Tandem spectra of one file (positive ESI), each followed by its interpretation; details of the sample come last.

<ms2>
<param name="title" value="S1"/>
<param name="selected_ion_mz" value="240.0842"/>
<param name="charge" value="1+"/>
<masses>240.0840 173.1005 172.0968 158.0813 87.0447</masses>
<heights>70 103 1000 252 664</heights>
<ion>"C9H15NNaO5+ precursor" "" "C8H14NO3+" "C7H12NO3+" "C4H7O2+"</ion>
</ms2>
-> Likely formula C9H15NO5 ([M+Na]+, ion C9H15NNaO5+). Likely class: Carboxylic acids and derivatives. This ion alone may not settle the call. It comes off at 7.6 min.

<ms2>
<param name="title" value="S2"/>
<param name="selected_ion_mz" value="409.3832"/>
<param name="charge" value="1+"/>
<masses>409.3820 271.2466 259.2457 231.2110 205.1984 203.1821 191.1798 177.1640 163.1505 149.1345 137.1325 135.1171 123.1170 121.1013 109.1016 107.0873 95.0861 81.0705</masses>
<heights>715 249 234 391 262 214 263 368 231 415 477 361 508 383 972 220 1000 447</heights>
<ion>"C30H49+ precursor" "" "" "C17H27+" "" "" "C14H23+" "C13H21+" "" "" "C10H17+" "C10H15+" "C9H15+" "C9H13+" "C8H13+" "" "C7H11+" "C6H9+"</ion>
</ms2>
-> Composition C30H49+; not identified further. It comes off at 7.7 min.

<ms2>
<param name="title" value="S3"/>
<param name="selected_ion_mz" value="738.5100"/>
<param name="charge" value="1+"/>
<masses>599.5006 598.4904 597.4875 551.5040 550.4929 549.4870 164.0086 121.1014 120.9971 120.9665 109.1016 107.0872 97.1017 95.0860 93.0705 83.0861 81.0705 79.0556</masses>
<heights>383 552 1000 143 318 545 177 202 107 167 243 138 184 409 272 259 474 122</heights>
<ion>"" "" "C39H65O4+" "C35H67O4+" "" "C35H65O4+" "" "C9H13+" "" "" "C8H13+" "" "C7H13+" "C7H11+" "C7H9+" "C6H11+" "C6H9+" ""</ion>
</ms2>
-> Lipid: PE 36:5 (C41H72NO8P, [M+H]+). It comes off at 7.6 min.

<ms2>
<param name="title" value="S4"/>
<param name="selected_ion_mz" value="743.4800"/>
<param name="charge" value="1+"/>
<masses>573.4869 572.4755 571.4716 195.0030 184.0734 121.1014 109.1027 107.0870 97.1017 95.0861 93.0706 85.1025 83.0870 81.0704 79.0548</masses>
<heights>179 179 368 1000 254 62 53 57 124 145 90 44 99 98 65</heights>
<ion>"" "" "" "C3H9NaO6P+" "C9H12O4+•" "C9H13+" "" "" "C7H13+" "C7H11+" "C7H9+" "" "" "C6H9+" "C6H7+"</ion>
</ms2>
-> Level 4: C38H73O10P | [M+Na]+. It comes off at 7.7 min.

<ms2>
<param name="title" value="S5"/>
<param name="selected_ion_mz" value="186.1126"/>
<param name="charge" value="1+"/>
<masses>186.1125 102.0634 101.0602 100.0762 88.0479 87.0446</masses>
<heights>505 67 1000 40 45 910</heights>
<ion>"C9H16NO3+ precursor" "" "C5H9O2+" "C5H10NO+" "" "C4H7O2+"</ion>
</ms2>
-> Composition C9H16NO3+; not identified further. It comes off at 7.7 min.

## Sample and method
Organism or sample type: Zea mays
Instrument: Q-Exactive
Method: Q-Exactive LC-MS/MS
Health: infected
Dataset: 3D-Maize I
